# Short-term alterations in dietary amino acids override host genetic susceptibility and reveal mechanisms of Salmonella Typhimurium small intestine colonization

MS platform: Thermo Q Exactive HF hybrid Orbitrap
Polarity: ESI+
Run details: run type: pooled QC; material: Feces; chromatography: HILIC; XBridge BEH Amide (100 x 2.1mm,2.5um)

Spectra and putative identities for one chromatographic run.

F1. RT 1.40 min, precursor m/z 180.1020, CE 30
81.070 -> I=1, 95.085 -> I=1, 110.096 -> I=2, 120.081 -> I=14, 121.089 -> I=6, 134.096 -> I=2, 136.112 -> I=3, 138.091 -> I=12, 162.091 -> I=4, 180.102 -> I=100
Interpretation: The ion is C10H14NO2+. (p = 0.99).
Fragment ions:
- m/z 81.070 C6H9+ (C4H5NO2 lost)
- m/z 95.085 C7H11+ (C3H3NO2 lost)
- m/z 110.096 C7H12N+ (C3H2O2 lost)
- m/z 120.081 C8H10N+ (C2H4O2 lost)
- m/z 121.089 C8H11N+•
- m/z 134.096 C9H12N+ (CH2O2 lost)
- m/z 136.112 C9H14N+ (CO2 lost)
- m/z 138.091 C8H12NO+ (C2H2O lost)
- m/z 162.091 C10H12NO+ (H2O lost)
- m/z 180.102 C10H14NO2+ precursor

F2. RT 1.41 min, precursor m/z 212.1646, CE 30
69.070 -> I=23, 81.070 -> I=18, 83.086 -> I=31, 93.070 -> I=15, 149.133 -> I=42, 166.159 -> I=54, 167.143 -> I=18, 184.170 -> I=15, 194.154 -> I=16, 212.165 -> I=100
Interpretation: Level 3: related to the [M+H-H2O]+ ion of Dodecanedioic acid, O=C(O)CCCCCCCCCCC(=O)O, with +HN -O (-0.9840 Da). 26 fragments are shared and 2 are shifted. Ion formula C12H22NO2+. Treat the relationship as a lead only.
Fragment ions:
- m/z 69.070 C5H9+ (C7H13NO2 lost)
- m/z 81.070 C6H9+ (C6H13NO2 lost)
- m/z 83.086 C6H11+ (C6H11NO2 lost)
- m/z 93.070 C7H9+ (C5H13NO2 lost)
- m/z 149.133 C11H17+ (CH5NO2 lost)
- m/z 166.159 C11H20N+ (CH2O2 lost)
- m/z 167.143 C11H19O+ (CH3NO lost)
- m/z 212.165 C12H22NO2+ precursor

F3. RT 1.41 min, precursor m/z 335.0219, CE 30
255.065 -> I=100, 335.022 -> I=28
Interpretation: Likely formula C15H10O7S ([M+H]+, ion C15H11O7S+). (p = 0.99).
Fragment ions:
- m/z 255.065 C15H11O4+ (SO3 lost)
- m/z 335.022 C15H11O7S+ precursor
Candidates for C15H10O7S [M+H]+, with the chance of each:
- Daidzein 4'-sulfate, O=c1c(-c2ccc(OS(=O)(=O)O)cc2)coc2cc(O)ccc12 0.19
- [3-(4-hydroxyphenyl)-4-oxochromen-7-yl] hydrogen sulfate, O=c1c(-c2ccc(O)cc2)coc2cc(OS(=O)(=O)O)ccc12 0.06
- other 0.75

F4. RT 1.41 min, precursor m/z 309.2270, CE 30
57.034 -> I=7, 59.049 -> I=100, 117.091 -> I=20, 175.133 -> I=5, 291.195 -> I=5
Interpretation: Likely formula C15H32O6 ([M+H]+, ion C15H33O6+). Likely class: Organooxygen compounds. (p = 0.99).
Fragment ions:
- m/z 57.034 C3H5O+
- m/z 59.049 C3H7O+
- m/z 117.091 C6H13O2+ (C9H20O4 lost)
- m/z 175.133 C9H19O3+ (C6H14O3 lost)
Candidates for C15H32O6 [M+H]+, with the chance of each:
- PPG (5), CC(O)COC(C)COC(C)COC(C)COC(C)CO 0.28
- CC(O)COCC(C)OC(C)COCC(C)OC(C)CO 0.08
- CC(O)COC(C)COCC(C)OCC(C)OCC(C)O 0.04
- OCCCOCCCOCCCOCCCOCCCO 0.03
- other 0.57

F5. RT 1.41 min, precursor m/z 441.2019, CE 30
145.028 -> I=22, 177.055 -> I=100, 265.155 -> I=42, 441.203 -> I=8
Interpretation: C24H28N2O6, [M+H]+: Diferuloyl putrescine or an isomer (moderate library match). COc1cc(C=CC(=O)NCCCCNC(=O)C=Cc2ccc(O)c(OC)c2)ccc1O. Class: Phenols.
Fragment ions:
- m/z 145.028 C9H5O2+
- m/z 177.055 C10H9O3+
- m/z 265.155 C14H21N2O3+ (C10H8O3 lost)
- m/z 441.203 C24H29N2O6+ precursor

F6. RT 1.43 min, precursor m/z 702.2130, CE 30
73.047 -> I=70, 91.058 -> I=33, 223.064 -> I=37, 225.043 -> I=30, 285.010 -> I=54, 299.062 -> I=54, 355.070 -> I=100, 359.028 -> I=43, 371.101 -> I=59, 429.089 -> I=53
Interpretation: No annotation.

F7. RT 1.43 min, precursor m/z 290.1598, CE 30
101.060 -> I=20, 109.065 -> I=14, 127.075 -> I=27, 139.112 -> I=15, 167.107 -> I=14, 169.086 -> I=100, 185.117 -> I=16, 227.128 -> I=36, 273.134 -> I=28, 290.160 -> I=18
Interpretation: The ion is C13H24NO6+. (p = 0.99).
Fragment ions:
- m/z 101.060 C5H9O2+ (C8H15NO4 lost)
- m/z 109.065 C7H9O+ (C6H15NO5 lost)
- m/z 127.075 C7H11O2+ (C6H13NO4 lost)
- m/z 139.112 C9H15O+ (C4H9NO5 lost)
- m/z 167.107 C10H15O2+ (C3H9NO4 lost)
- m/z 169.086 C9H13O3+ (C4H11NO3 lost)
- m/z 185.117 C10H17O3+ (C3H7NO3 lost)
- m/z 227.128 C12H19O4+ (CH5NO2 lost)
- m/z 273.134 C13H21O6+ (NH3 lost)
- m/z 290.160 C13H24NO6+ precursor

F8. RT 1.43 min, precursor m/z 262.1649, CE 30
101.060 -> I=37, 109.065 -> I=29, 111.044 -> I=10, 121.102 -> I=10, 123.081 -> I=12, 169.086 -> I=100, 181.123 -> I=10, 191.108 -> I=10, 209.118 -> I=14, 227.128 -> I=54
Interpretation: Likely formula C12H20O5 ([M+NH4]+, ion C12H24NO5+). (p = 0.94).
Fragment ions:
- m/z 101.060 C5H9O2+ (C7H15NO3 lost)
- m/z 109.065 C7H9O+ (C5H15NO4 lost)
- m/z 111.044 C6H7O2+ (C6H17NO3 lost)
- m/z 121.102 C9H13+ (C3H11NO5 lost)
- m/z 123.081 C8H11O+ (C4H13NO4 lost)
- m/z 169.086 C9H13O3+ (C3H11NO2 lost)
- m/z 181.123 C11H17O2+ (CH7NO3 lost)
- m/z 191.108 C12H15O2+ (H9NO3 lost)
- m/z 209.118 C12H17O3+ (2 H2O + NH3 lost)
- m/z 227.128 C12H19O4+ (H2O + NH3 lost)

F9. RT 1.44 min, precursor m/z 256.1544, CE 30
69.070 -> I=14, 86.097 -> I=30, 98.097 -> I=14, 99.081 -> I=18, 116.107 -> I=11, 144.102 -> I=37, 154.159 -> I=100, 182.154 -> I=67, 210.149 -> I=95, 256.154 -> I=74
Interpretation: Tentative composition C13H22NO4+. Likely class: Carboxylic acids and derivatives. (p = 0.89).
Fragment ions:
- m/z 69.070 C5H9+ (C8H13NO4 lost)
- m/z 86.097 C5H12N+ (C8H10O4 lost)
- m/z 98.097 C6H12N+ (C7H10O4 lost)
- m/z 99.081 C6H11O+ (C7H11NO3 lost)
- m/z 116.107 C6H14NO+ (C7H8O3 lost)
- m/z 144.102 C7H14NO2+ (C6H8O2 lost)
- m/z 154.159 C10H20N+ (C3H2O4 lost)
- m/z 182.154 C11H20NO+ (C2H2O3 lost)
- m/z 210.149 C12H20NO2+ (CH2O2 lost)
- m/z 256.154 C13H22NO4+ precursor

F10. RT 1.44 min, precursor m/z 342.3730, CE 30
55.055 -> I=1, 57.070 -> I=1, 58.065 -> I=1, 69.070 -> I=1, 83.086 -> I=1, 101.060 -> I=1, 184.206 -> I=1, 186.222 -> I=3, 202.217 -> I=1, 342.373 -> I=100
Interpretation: The ion is C22H48NO+. (p = 1.00).
Fragment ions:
- m/z 55.055 C4H7+
- m/z 57.070 C4H9+
- m/z 58.065 C3H8N+
- m/z 69.070 C5H9+
- m/z 83.086 C6H11+
- m/z 184.206 C12H26N+ (C10H22O lost)
- m/z 186.222 C12H28N+ (C10H20O lost)
- m/z 202.217 C12H28NO+ (C10H20 lost)
- m/z 342.373 C22H48NO+ precursor

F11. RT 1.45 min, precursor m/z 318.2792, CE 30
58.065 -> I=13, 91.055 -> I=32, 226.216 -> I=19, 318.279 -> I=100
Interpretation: The ion is C21H36NO+. Likely class: Benzene and substituted derivatives. (p = 1.00).
Fragment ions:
- m/z 58.065 C3H8N+
- m/z 91.055 C7H7+
- m/z 226.216 C14H28NO+ (C7H8 lost)
- m/z 318.279 C21H36NO+ precursor

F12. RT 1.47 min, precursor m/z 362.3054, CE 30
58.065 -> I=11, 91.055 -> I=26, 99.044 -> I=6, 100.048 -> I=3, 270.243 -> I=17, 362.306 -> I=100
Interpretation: The ion is C23H40NO2+. Likely class: Benzene and substituted derivatives. (p = 1.00).
Fragment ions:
- m/z 58.065 C3H8N+
- m/z 91.055 C7H7+
- m/z 99.044 C5H7O2+
- m/z 270.243 C16H32NO2+ (C7H8 lost)
- m/z 362.306 C23H40NO2+ precursor
